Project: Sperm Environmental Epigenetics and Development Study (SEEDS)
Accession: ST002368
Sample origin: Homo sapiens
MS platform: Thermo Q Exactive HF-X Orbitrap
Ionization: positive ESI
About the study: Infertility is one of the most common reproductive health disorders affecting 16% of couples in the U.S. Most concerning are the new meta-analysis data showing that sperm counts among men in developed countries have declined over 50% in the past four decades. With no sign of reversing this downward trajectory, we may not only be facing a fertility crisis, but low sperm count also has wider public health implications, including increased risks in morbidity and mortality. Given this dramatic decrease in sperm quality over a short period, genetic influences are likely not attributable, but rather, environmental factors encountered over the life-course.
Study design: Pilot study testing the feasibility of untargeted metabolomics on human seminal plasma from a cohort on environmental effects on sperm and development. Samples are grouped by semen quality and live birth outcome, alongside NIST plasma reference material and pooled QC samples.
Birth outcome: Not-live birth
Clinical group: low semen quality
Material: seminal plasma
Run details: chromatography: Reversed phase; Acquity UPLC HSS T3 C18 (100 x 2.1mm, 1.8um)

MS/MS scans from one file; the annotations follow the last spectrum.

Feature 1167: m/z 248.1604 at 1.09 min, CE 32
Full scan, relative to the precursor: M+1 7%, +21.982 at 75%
84.081 | 100 C5H10N+;
101.107 | 7 C5H13N2+;
129.102 | 33 C6H13N2O+;
130.086 | 4 C6H12NO2+;
147.113 | 9 C6H15N2O2+;
189.096 | 3;
230.151 | 9 C10H20N3O3+ (H2O lost);
231.135 | 12;
248.160 | 49 precursor
Feature 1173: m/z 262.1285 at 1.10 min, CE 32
55.055 | 5 C4H7+;
60.045 | 11 C2H6NO+;
72.081 | 100 C4H10N+;
84.081 | 10 C5H10N+;
97.028 | 4 C5H5O2+;
114.091 | 4;
118.086 | 11 C5H12NO2+;
127.039 | 4 C6H7O3+;
130.086 | 8 C6H12NO2+;
145.063 | 3;
159.113 | 25;
161.069 | 3;
163.071 | 58;
185.056 | 3;
187.108 | 33;
196.097 | 4;
198.113 | 12 C10H16NO3+ (CH2O2 + H2O lost);
216.123 | 38 C10H18NO4+ (CH2O2 lost);
234.134 | 5 C10H20NO5+ (CO lost);
244.119 | 31;
262.129 | 54 precursor
Feature 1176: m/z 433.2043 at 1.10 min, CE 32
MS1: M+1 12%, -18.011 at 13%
60.056 | 4;
70.065 | 13 C4H8N+;
84.045 | 16 C4H6NO+;
84.081 | 9 C5H10N+;
102.055 | 10 C4H8NO2+;
110.071 | 5 C5H8N3+;
112.087 | 6 C5H10N3+;
115.086 | 6 C5H11N2O+;
116.071 | 14 C5H10NO2+;
126.055 | 11 C6H8NO2+;
129.068 | 4;
129.102 | 5 C6H13N2O+;
154.061 | 3 C6H8N3O2+;
158.093 | 17 C6H12N3O2+;
167.080 | 3;
175.119 | 43 C6H15N4O2+;
195.077 | 5 C9H11N2O3+;
213.087 | 3 C9H13N2O4+;
227.103 | 4 C10H15N2O4+;
231.093 | 4 C4H15N4O7+;
241.082 | 3 C10H13N2O5+;
248.160 | 14 C10H22N3O4+;
269.126 | 3;
304.161 | 21 C11H22N5O5+;
398.165 | 5;
415.195 | 9 C16H27N6O7+ (H2O lost);
416.176 | 4;
433.205 | 100 precursor
Feature 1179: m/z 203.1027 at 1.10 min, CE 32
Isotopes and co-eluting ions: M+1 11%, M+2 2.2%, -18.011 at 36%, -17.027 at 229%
56.050 | 13 C3H6N+;
58.065 | 9 C3H8N+;
74.060 | 30 C3H8NO+;
84.044 | 28 C4H6NO+;
85.029 | 11 C4H5O2+;
100.040 | 7 C4H6NO2+;
101.071 | 37 C4H9N2O+;
102.055 | 23 C4H8NO2+;
112.039 | 7 C5H6NO2+ (C3H9NO2 lost);
112.076 | 18 C6H10NO+ (C2H5NO3 lost);
112.111 | 5 C7H14N+ (CHNO4 lost);
119.081 | 5 C4H11N2O2+ (C4H4O2 lost);
124.076 | 8 C7H10NO+ (CH5NO3 lost);
126.055 | 13 C6H8NO2+ (C2H7NO2 lost);
129.139 | 7;
138.055 | 14 C7H8NO2+ (CH7NO2 lost);
140.071 | 100 C7H10NO2+ (CH5NO2 lost);
141.066 | 7 C6H9N2O2+ (C2H6O2 lost);
142.049 | 4 C6H8NO3+ (C2H7NO lost);
142.087 | 5 C7H12NO2+ (CH3NO2 lost);
144.065 | 7 C6H10NO3+ (C2H5NO lost);
158.081 | 11 C7H12NO3+ (CH3NO lost);
159.076 | 9 C6H11N2O3+ (C2H4O lost);
167.082 | 3;
168.066 | 26 C8H10NO3+ (H2O + NH3 lost);
185.093 | 17 C8H13N2O3+ (H2O lost);
186.077 | 4 C8H12NO4+ (NH3 lost);
203.103 | 34 precursor
Feature 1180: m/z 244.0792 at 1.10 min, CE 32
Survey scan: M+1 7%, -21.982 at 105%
61.016 | 1;
61.023 | 1;
70.065 | 1 C4H8N+;
72.081 | 1 C4H10N+;
84.044 | 1 C4H6NO+;
97.028 | 1 C5H5O2+;
112.038 | 1 C3H7NNaO2+;
124.037 | 1 C4H7NNaO2+;
143.031 | 1 C4H8NaO4+;
143.056 | 1;
150.091 | 1;
196.097 | 1;
198.113 | 3;
226.069 | 11 C8H13NNaO5+ (H2O lost);
226.116 | 1;
227.105 | 1;
244.079 | 100 precursor
Feature 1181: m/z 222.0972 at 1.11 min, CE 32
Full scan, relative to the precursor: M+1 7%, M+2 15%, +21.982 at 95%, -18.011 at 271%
60.045 | 4 C2H6NO+;
84.044 | 25 C4H6NO+;
96.045 | 7 C5H6NO+;
97.028 | 4 C5H5O2+;
98.060 | 9 C5H8NO+;
109.029 | 4 C6H5O2+;
126.055 | 80 C6H8NO2+ (C2H8O4 lost);
127.039 | 4 C6H7O3+ (C2H9NO3 lost);
138.055 | 100 C7H8NO2+ (CH8O4 lost);
144.065 | 40 C6H10NO3+ (C2H6O3 lost);
168.066 | 29 C8H10NO3+ (3 H2O lost);
186.076 | 29 C8H12NO4+ (2 H2O lost);
204.087 | 28 C8H14NO5+ (H2O lost)
Feature 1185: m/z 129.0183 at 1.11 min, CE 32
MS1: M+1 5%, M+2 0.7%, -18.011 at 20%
68.997 | 100 C3HO2+ (C2H4O2 lost);
87.008 | 11 C3H3O3+ (C2H2O lost);
129.019 | 8 precursor
Feature 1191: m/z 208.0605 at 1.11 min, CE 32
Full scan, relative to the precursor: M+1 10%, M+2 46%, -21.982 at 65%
52.012 | 1;
52.018 | 1 C3H2N+;
84.044 | 3 C4H6NO+;
116.050 | 1 C8H6N+ (C2H4O4 lost);
118.064 | 1 C8H8N+ (C2H2O4 lost);
144.044 | 1 C9H6NO+ (CH2O2 + H2O lost);
162.055 | 3 C9H8NO2+ (CH2O2 lost);
175.119 | 1;
180.065 | 3 C9H10NO3+ (CO lost);
208.061 | 100 precursor
Feature 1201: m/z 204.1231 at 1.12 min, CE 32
60.045 | 5 C2H6NO+;
84.044 | 40 C4H6NO+;
85.029 | 16 C4H5O2+;
96.044 | 9 C5H6NO+;
97.028 | 4 C5H5O2+;
98.060 | 10 C5H8NO+;
109.029 | 4 C6H5O2+ (C3H13NO2 lost);
124.040 | 4;
126.055 | 99 C6H8NO2+ (C3H10O2 lost);
127.039 | 3;
138.055 | 100 C7H8NO2+ (C2H10O2 lost);
144.066 | 39 C6H10NO3+ (C3H8O lost);
145.049 | 3;
168.066 | 16;
186.077 | 13;
186.113 | 3;
204.124 | 11 precursor
Feature 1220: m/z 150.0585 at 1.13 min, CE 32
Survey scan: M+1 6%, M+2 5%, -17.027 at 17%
56.050 | 56 C3H6N+ (C2H6O2S lost);
61.011 | 21 C2H5S+ (C3H7NO2 lost);
74.061 | 5 C3H8NO+ (C2H4OS lost);
87.026 | 7 C4H7S+ (CH5NO2 lost);
102.055 | 26 C4H8NO2+ (CH4S lost);
104.053 | 100 C4H10NS+ (CH2O2 lost);
133.032 | 78 C5H9O2S+ (NH3 lost);
150.058 | 18 precursor
Feature 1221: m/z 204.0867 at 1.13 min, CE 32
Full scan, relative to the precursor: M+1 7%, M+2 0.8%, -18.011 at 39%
60.045 | 5 C2H6NO+;
84.045 | 38 C4H6NO+;
85.028 | 12 C4H5O2+;
96.045 | 9 C5H6NO+;
97.029 | 5 C5H5O2+;
98.061 | 9 C5H8NO+;
109.029 | 4 C6H5O2+ (C2H9NO3 lost);
124.039 | 3;
126.055 | 99 C6H8NO2+ (C2H6O3 lost);
127.039 | 3;
138.055 | 100 C7H8NO2+ (CH6O3 lost);
144.066 | 42 C6H10NO3+ (C2H4O2 lost);
168.065 | 18 C8H10NO3+ (2 H2O lost);
186.077 | 15 C8H12NO4+ (H2O lost);
186.114 | 6;
204.086 | 10 precursor
Feature 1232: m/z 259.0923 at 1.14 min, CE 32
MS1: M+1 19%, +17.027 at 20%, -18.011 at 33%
84.044 | 100 C4H6NO+;
102.055 | 12 C4H8NO2+;
126.066 | 8;
127.069 | 7;
130.050 | 52 C5H8NO3+;
148.061 | 30 C5H10NO4+;
167.082 | 5 C8H11N2O2+ (C2H4O4 lost);
195.077 | 10 C9H11N2O3+ (CH2O2 + H2O lost);
213.087 | 8 C9H13N2O4+ (CH2O2 lost);
241.082 | 33 C10H13N2O5+ (H2O lost);
259.090 | 14 precursor

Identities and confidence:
1167 (248.1604): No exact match. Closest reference: Lysyl-serine, NCCCCC(N)C(=O)NC(CO)C(=O)O ([M+H]+ 234.1448), shifted by +14.0157 (+CH2). (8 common, 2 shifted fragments) Formula C10H21N3O4, [M+H]+. Suggests one more CH2 (methylated form or homolog).
1173 (262.1285): Ion formula C11H20NO6+; adduct and structure open.
Ranked candidates for C11H21NO7 [M+H-H2O]+: N-(1-Deoxy-1-fructosyl)valine, CC(C)C(NCC1(O)OC(CO)C(O)C1O)C(=O)O 0.14; CC(C)C(NCC(=O)C(O)C(O)C(O)CO)C(=O)O 0.10; N-(1-deoxy-fructopyranos-1-yl)-valine betaine, CC(C)C(NCC1(O)OCC(O)C(O)C1O)C(=O)O 0.04; other 0.72
1176 (433.2043): C16H29N6O8+; most likely C16H28N6O8 as [M+H]+. No structure assigned.
Ranked candidates for C16H28N6O8 [M+H]+: glutamylglutamylarginine, NC(N)=NCCCC(NC(=O)C(CCC(=O)O)NC(=O)C(N)CCC(=O)O)C(=O)O 0.43; other 0.57
1179 (203.1027): Best ion formula, uncertain: C8H15N2O4+.
1180 (244.0792): C8H15NNaO6+; most likely C8H15NO6 as [M+Na]+. No structure assigned.
Ranked candidates for C8H15NO6 [M+Na]+: N-acetylglucosamine, CC(=O)NC1C(O)OC(CO)C(O)C1O 0.09; N-Acetyl-D-Mannosamine, CC(=O)NC(C=O)C(O)C(O)C(O)CO 0.03; other 0.88
1181 (222.0972): Level 2: N-acetylglucosamine | C8H15NO6 | [M+H]+ | CC(O)=NC1C(O)OC(CO)C(O)C1O The spectrum does not separate it from N-Acetyl-D-Mannosamine (CC(O)=NC(C=O)C(O)C(O)C(O)CO).
1185 (129.0183): Ion formula C5H5O4+; adduct and structure open.
Ranked candidates for C5H4O4 [M+H]+: 4,5-dihydroxypyran-2-one, O=c1cc(O)c(O)co1 0.08; 2-methylidene-1,3-dioxane-4,6-dione, C=C1OC(=O)CC(=O)O1 0.04; O=C1C=C(O)OC(=O)C1 (in silico) 0.04; 1,4-dioxepine-5,7-dione, O=C1CC(=O)OC=CO1 0.03; other 0.81
1191 (208.0605): C10H10NO4+; most likely C10H9NO4 as [M+H]+. No structure assigned.
Ranked candidates for C10H9NO4 [M+H]+: 5-(3-carboxyprop-1-enyl)pyridine-2-carboxylic acid, O=C(O)CC=Cc1ccc(C(=O)O)nc1 0.34; other 0.66
1201 (204.1231): Ion formula C9H18NO4+; adduct and structure open.
Ranked candidates for C9H19NO5 [M+H-H2O]+: 3,4,5,6-tetrahydroxy-2-(propan-2-ylamino)hexanal, CC(C)NC(C=O)C(O)C(O)C(O)CO 0.06; 6-(hydroxymethyl)-3-(propan-2-ylamino)oxane-2,4,5-triol, CC(C)NC1C(O)OC(CO)C(O)C1O 0.06; other 0.88
1220 (150.0585): Methionine, C5H11NO2S, [M+H]+, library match (level 2). SMILES CSCCC(N)C(=O)O
1221 (204.0867): Ion formula C8H14NO5+; adduct and structure open. Class: Organooxygen compounds.
1232 (259.0923): Ion formula C10H15N2O6+; adduct and structure open. Class: Carboxylic acids and derivatives.
